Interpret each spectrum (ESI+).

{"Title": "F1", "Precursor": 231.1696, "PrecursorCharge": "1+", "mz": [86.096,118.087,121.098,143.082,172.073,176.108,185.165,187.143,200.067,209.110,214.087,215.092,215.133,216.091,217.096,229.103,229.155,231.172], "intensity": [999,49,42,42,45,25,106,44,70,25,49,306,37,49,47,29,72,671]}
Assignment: Likely formula C11H22N2O3 ([M+H]+, ion C11H23N2O3+). Confidence 0.93. Elutes at 40 s.
Fragment ions: 86.096 = C5H12N+; 121.098 = C4H13N2O2+; 143.082 = C6H11N2O2+ loss of C5H12O; 185.165 = C10H21N2O+ loss of CH2O2; 187.143 = C9H19N2O2+ loss of C2H4O; 231.172 = precursor

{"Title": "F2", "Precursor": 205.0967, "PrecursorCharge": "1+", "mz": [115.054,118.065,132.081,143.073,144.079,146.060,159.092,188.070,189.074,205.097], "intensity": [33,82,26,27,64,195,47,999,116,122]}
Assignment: Level 2: Tryptophan | C11H12N2O2 | [M+H]+ | NC(Cc1c[nH]c2ccccc12)C(=O)O The spectrum does not separate it from O=C(O)CNCc1c[nH]c2ccccc12. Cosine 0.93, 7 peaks. Elutes at 52 s.
Fragment ions: 118.065 = C8H8N+ loss of C3H5NO2; 132.081 = C9H10N+ loss of C2H3NO2; 144.079 = C10H10N+ loss of CH3NO2; 146.060 = C9H8NO+ loss of C2H5NO; 159.092 = C10H11N2+ loss of CH2O2; 188.070 = C11H10NO2+ loss of NH3; 205.097 = precursor

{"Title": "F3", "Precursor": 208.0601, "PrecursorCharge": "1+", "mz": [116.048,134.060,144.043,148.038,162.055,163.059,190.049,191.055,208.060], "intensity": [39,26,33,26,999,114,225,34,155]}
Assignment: Likely formula C10H9NO4 ([M+H]+, ion C10H10NO4+). Confidence 0.98. Elutes at 87 s.
Fragment ions: 162.055 = C9H8NO2+ loss of CH2O2; 190.049 = C10H8NO3+ loss of H2O; 208.060 = precursor
Chance of each structure for C10H9NO4 [M+H]+: 8% 2-(6-hydroxy-2-oxo-1,3-dihydroindol-3-yl)acetic acid, O=C(O)CC1C(=O)Nc2cc(O)ccc21; 7% 2-(7-hydroxy-2-oxo-1,3-dihydroindol-3-yl)acetic acid, O=C(O)CC1C(=O)Nc2c(O)cccc21; 5% 2-(5-hydroxy-2-oxo-1,3-dihydroindol-3-yl)acetic acid, O=C(O)CC1C(=O)Nc2ccc(O)cc21 (in silico); 80% not listed

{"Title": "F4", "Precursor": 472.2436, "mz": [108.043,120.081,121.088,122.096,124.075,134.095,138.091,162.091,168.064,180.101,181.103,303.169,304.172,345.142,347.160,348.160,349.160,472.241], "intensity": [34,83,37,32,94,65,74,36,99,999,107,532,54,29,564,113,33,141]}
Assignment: Unassigned. Elutes at 170 s.

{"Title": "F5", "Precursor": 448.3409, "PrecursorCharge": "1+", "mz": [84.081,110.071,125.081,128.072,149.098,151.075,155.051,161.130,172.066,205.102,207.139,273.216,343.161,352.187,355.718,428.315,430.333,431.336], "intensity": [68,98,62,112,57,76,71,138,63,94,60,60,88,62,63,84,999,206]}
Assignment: Composition C27H46NO4+; not identified further. Confidence 0.91. Elutes at 174 s.
Fragment ions: 84.081 = C5H10N+; 151.075 = C9H11O2+; 430.333 = C27H44NO3+ loss of H2O

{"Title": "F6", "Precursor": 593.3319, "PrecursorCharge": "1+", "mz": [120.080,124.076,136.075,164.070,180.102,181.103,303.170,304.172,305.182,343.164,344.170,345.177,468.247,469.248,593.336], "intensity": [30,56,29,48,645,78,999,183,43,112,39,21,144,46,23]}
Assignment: Likely formula C33H44N4O6 ([M+H]+, ion C33H45N4O6+). Confidence 0.99. Elutes at 213 s.
Fragment ions: 124.076 = C7H10NO+; 164.070 = C9H10NO2+; 180.102 = C10H14NO2+; 303.170 = C17H23N2O3+; 305.182 = C12H25N4O5+; 343.164 = C19H23N2O4+; 468.247 = C26H34N3O5+; 593.336 = precursor
Chance of each structure for C33H44N4O6 [M+H]+: 47% Urobilinogen, CCC1=C(C)C(Cc2[nH]c(Cc3[nH]c(CC4NC(=O)C(C)=C4CC)c(C)c3CCC(=O)O)c(CCC(=O)O)c2C)NC1=O; 14% CCC1=C(C)C(Cc2[nH]c(Cc3[nH]c(CC4NC(=O)C(CC)=C4C)c(C)c3CCC(=O)O)c(CCC(=O)O)c2C)NC1=O; 39% not listed

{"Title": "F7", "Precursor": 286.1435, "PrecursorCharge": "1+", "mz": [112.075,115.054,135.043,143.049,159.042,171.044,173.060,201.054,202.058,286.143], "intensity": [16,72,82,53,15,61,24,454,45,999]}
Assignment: Level 2: Piperine | C17H19NO3 | [M+H]+ | O=C(C=CC=Cc1ccc2c(c1)OCO2)N1CCCCC1. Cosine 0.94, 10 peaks. Elutes at 227 s.
Fragment ions: 112.075 = C6H10NO+ from *C(=O)N1CCCCC1; 115.054 = C9H7+; 135.043 = C8H7O2+; 143.049 = C10H7O+; 171.044 = C11H7O2+; 173.060 = C11H9O2+ from *C=CC=Cc1ccc2c(c1)OCO2; 201.054 = C12H9O3+ from *C(=O)C=CC=Cc1ccc2c(c1)OCO2; 286.143 = precursor

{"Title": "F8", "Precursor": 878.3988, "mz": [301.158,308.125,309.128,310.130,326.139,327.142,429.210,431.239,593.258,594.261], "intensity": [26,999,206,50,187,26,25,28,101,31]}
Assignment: No confident match or formula. Elutes at 227 s.

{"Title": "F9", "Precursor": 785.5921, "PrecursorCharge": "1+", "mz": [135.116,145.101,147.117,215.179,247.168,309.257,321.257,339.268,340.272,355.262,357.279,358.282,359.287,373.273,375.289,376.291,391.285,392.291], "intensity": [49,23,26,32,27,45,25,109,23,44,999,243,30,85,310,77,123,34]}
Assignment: Composition C48H81O8+; not identified further. Confidence 1.00. Elutes at 230 s.
Fragment ions: 135.116 = C10H15+; 309.257 = C23H33+; 339.268 = C24H35O+; 355.262 = C24H35O2+; 357.279 = C24H37O2+; 373.273 = C24H37O3+; 375.289 = C24H39O3+; 391.285 = C24H39O4+

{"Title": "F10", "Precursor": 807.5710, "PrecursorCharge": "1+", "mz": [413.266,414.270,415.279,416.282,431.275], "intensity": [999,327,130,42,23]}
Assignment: Composition C48H80NaO8+; not identified further. Class: Steroids and steroid derivatives. Confidence 0.96. Elutes at 230 s.
Fragment ions: 415.279 = C24H40NaO4+
Chance of each structure for C24H40O4 [2M+Na]+: 12% ChenoDeoxyCholic acid, CC(CCC(=O)O)C1CCC2C3C(O)CC4CC(O)CCC4(C)C3CCC12C; 9% Hyodeoxycholic acid, CC(CCC(=O)O)C1CCC2C3CC(O)C4CC(O)CCC4(C)C3CCC12C; 7% CC(CCC(=O)O)C1CCC2C3CCC4CC(O)CCC4(C)C3C(O)CC12C; 3% Isodeoxycholic acid, CC(CCC(=O)O)C1CCC2C3C(O)CC4CCCCC4(C)C3CC(O)C12C; 69% not listed

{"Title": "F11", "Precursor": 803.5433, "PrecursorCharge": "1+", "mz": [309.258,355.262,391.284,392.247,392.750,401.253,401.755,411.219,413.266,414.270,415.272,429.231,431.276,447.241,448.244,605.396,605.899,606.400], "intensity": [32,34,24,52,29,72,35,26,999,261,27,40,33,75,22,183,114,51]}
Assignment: Composition C48H76NaO8+; not identified further. Confidence 1.00. Elutes at 232 s.
Fragment ions: 401.253 = C21H37O7+

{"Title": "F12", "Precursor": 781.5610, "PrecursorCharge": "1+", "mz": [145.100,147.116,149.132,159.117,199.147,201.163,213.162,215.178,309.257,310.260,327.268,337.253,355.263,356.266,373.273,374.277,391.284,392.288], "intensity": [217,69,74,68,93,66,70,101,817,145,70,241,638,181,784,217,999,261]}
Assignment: Composition C48H77O8+; not identified further. Confidence 1.00. Elutes at 233 s.
Fragment ions: 145.100 = C11H13+; 147.116 = C11H15+; 149.132 = C11H17+; 159.117 = C12H15+; 199.147 = C15H19+; 201.163 = C15H21+; 213.162 = C16H21+; 215.178 = C16H23+; 309.257 = C23H33+; 327.268 = C23H35O+; 337.253 = C24H33O+; 355.263 = C24H35O2+; 373.273 = C24H37O3+; 391.284 = C24H39O4+

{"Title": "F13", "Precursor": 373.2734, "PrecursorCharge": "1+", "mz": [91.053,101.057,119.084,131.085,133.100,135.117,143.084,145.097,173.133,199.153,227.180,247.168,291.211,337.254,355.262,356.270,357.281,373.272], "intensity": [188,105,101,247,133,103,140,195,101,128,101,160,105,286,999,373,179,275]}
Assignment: Composition C24H37O3+; not identified further. Confidence 1.00. Elutes at 238 s.
Fragment ions: 119.084 = C9H11+; 131.085 = C10H11+; 133.100 = C10H13+; 135.117 = C10H15+; 143.084 = C11H11+; 173.133 = C13H17+; 227.180 = C17H23+; 247.168 = C16H23O2+; 291.211 = C22H27+ loss of C2H10O3; 355.262 = C24H35O2+ loss of H2O; 356.270 = C24H36O2+•; 373.272 = precursor

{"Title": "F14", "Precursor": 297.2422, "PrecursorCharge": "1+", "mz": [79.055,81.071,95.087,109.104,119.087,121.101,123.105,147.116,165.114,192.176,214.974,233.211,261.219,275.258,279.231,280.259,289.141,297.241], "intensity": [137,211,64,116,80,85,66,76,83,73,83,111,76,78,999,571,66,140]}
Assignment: Composition C18H33O3+; not identified further. Confidence 1.00. Elutes at 243 s.
Fragment ions: 121.101 = C9H13+; 147.116 = C11H15+; 233.211 = C13H29O3+ loss of C5H4; 261.219 = C18H29O+ loss of 2 H2O; 279.231 = C18H31O2+ loss of H2O; 297.241 = precursor

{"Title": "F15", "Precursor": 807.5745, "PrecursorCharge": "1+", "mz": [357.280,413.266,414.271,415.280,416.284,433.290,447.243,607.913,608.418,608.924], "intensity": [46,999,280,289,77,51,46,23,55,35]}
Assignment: Composition C48H80NaO8+; not identified further. Class: Steroids and steroid derivatives. Confidence 0.96. Elutes at 252 s.
Fragment ions: 415.280 = C24H40NaO4+; 433.290 = C24H42NaO5+
Chance of each structure for C24H40O4 [2M+Na]+: 12% ChenoDeoxyCholic acid, CC(CCC(=O)O)C1CCC2C3C(O)CC4CC(O)CCC4(C)C3CCC12C; 9% Hyodeoxycholic acid, CC(CCC(=O)O)C1CCC2C3CC(O)C4CC(O)CCC4(C)C3CCC12C; 7% CC(CCC(=O)O)C1CCC2C3CCC4CC(O)CCC4(C)C3C(O)CC12C; 3% Isodeoxycholic acid, CC(CCC(=O)O)C1CCC2C3C(O)CC4CCCCC4(C)C3CC(O)C12C; 69% not listed

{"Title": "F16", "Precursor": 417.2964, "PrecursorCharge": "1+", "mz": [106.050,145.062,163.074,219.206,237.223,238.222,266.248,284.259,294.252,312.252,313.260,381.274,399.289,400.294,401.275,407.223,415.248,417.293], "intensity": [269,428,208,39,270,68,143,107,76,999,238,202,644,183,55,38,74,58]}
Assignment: Likely formula C21H40N2O6 ([M+H]+, ion C21H41N2O6+). Class: Carboxylic acids and derivatives. Confidence 0.97. Elutes at 270 s.
Fragment ions: 106.050 = C3H8NO3+; 163.074 = C10H11O2+; 266.248 = C17H32NO+; 284.259 = C17H34NO2+; 312.252 = C18H34NO3+; 381.274 = C21H37N2O4+ loss of 2 H2O; 417.293 = precursor
Chance of each structure for C21H40N2O6 [M+H]+: 20% CCCCCCCCCCCCCC(O)CC(=O)NCC(=O)NC(CO)C(=O)O (in silico); 4% CC(C)CCCCCCCCCCC(O)CC(=O)NCC(=O)NC(CO)C(=O)O (in silico); 76% not listed

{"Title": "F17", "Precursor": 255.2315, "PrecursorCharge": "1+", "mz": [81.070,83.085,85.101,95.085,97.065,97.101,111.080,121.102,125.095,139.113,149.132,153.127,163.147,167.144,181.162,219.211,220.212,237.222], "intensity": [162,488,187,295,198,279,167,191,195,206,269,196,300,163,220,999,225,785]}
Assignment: Composition C16H31O2+; not identified further. Confidence 1.00. Elutes at 279 s.
Fragment ions: 81.070 = C6H9+; 83.085 = C6H11+; 85.101 = C6H13+; 95.085 = C7H11+; 97.065 = C6H9O+; 97.101 = C7H13+; 111.080 = C7H11O+; 125.095 = C8H13O+; 153.127 = C10H17O+; 219.211 = C16H27+ loss of 2 H2O

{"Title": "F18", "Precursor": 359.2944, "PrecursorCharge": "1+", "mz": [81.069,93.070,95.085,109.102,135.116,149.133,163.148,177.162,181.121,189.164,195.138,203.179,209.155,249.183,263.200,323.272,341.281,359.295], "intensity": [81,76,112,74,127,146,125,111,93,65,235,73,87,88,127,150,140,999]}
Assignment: Composition C24H39O2+; not identified further. Possibly formed in the source. Confidence 1.00. Elutes at 310 s.
Fragment ions: 81.069 = C6H9+; 93.070 = C7H9+; 95.085 = C7H11+; 109.102 = C8H13+; 135.116 = C10H15+; 149.133 = C11H17+; 163.148 = C12H19+; 177.162 = C13H21+; 181.121 = C11H17O2+; 189.164 = C14H21+; 195.138 = C12H19O2+; 203.179 = C15H23+; 249.183 = C16H25O2+; 263.200 = C17H27O2+ loss of C7H12; 323.272 = C24H35+ loss of 2 H2O; 341.281 = C24H37O+ loss of H2O; 359.295 = precursor

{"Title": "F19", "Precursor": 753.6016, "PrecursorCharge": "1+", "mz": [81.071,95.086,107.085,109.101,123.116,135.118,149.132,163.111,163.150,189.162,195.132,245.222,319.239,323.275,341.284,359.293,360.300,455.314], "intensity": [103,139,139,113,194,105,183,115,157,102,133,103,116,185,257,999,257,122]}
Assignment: Composition C48H81O6+; not identified further. Confidence 1.00. Elutes at 312 s.
Fragment ions: 95.086 = C7H11+; 107.085 = C8H11+; 109.101 = C8H13+; 123.116 = C9H15+; 149.132 = C11H17+; 163.111 = C11H15O+; 341.284 = C24H37O+; 359.293 = C24H39O2+; 360.300 = C24H40O2+•; 455.314 = C29H43O4+

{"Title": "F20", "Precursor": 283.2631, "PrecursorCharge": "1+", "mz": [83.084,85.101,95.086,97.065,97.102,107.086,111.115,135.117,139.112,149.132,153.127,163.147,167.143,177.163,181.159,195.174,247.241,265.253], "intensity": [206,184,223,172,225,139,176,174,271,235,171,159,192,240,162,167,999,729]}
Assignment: Composition C18H35O2+; not identified further. Confidence 1.00. Elutes at 324 s.
Fragment ions: 83.084 = C6H11+; 85.101 = C6H13+; 95.086 = C7H11+; 97.065 = C6H9O+; 97.102 = C7H13+; 107.086 = C8H11+; 111.115 = C8H15+; 139.112 = C9H15O+; 149.132 = C11H17+; 153.127 = C10H17O+; 167.143 = C11H19O+; 195.174 = C13H23O+ loss of C5H12O; 247.241 = C18H31+ loss of 2 H2O; 265.253 = C18H33O+ loss of H2O

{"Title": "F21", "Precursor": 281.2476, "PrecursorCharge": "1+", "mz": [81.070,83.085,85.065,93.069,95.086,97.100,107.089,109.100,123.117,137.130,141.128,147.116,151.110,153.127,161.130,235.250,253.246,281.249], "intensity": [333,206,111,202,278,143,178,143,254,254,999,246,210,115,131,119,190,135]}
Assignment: Composition C18H33O2+; not identified further. Confidence 1.00. Elutes at 338 s.
Fragment ions: 81.070 = C6H9+; 83.085 = C6H11+; 85.065 = C5H9O+; 93.069 = C7H9+; 95.086 = C7H11+; 97.100 = C7H13+; 123.117 = C9H15+; 141.128 = C9H17O+; 147.116 = C11H15+; 153.127 = C10H17O+; 281.249 = precursor

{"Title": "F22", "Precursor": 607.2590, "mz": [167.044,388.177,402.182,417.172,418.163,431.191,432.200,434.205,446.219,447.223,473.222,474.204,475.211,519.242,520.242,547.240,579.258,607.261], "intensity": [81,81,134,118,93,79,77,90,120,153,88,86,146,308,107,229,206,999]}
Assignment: Unknown. Elutes at 358 s.

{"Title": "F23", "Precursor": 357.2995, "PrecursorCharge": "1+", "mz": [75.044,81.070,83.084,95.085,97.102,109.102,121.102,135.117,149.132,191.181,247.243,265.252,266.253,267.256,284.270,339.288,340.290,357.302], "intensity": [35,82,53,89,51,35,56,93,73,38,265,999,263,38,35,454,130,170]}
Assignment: [M+H]+ of C21H40O4. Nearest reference: MG 18:1; the fit is partial. Elutes at 382 s.
Fragment ions: 75.044 = C3H7O2+; 81.070 = C6H9+; 95.085 = C7H11+; 97.102 = C7H13+; 109.102 = C8H13+; 135.117 = C10H15+; 149.132 = C11H17+; 247.243 = C18H31+; 265.252 = C18H33O+ loss of C3H8O3; 339.288 = C21H39O3+ loss of H2O

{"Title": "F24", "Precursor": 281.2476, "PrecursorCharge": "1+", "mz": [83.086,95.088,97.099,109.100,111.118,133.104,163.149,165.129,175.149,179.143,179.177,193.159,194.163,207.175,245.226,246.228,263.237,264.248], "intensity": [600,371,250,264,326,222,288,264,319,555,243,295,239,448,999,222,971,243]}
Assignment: Composition C18H33O2+; not identified further. Confidence 1.00. Elutes at 387 s.
Fragment ions: 83.086 = C6H11+; 109.100 = C8H13+; 163.149 = C12H19+; 179.143 = C12H19O+; 193.159 = C13H21O+ loss of C5H12O; 207.175 = C14H23O+ loss of C4H10O; 245.226 = C18H29+ loss of 2 H2O; 263.237 = C18H31O+ loss of H2O

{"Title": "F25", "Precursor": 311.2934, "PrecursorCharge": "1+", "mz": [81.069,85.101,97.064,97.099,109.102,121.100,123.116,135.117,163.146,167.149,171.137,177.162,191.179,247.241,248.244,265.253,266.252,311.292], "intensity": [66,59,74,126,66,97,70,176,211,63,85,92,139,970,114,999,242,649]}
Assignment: Likely formula C20H38O2 ([M+H]+, ion C20H39O2+). Class: Fatty Acyls. Confidence 0.94. Elutes at 411 s.
Fragment ions: 81.069 = C6H9+; 85.101 = C6H13+; 97.064 = C6H9O+; 109.102 = C8H13+; 121.100 = C9H13+; 123.116 = C9H15+; 135.117 = C10H15+; 171.137 = C10H19O2+; 247.241 = C18H31+ loss of C2H8O2; 265.253 = C18H33O+ loss of C2H6O; 311.292 = precursor

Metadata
Organism: Homo sapiens
Instrument: maXis
Study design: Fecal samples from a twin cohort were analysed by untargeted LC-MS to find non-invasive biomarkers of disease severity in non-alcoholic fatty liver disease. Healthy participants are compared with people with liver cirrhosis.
Material: feces
Method: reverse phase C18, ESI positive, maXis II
Clinical group: liver cirrhosis
Extract: methanol-water (1:1)
Title: twin study
MassIVE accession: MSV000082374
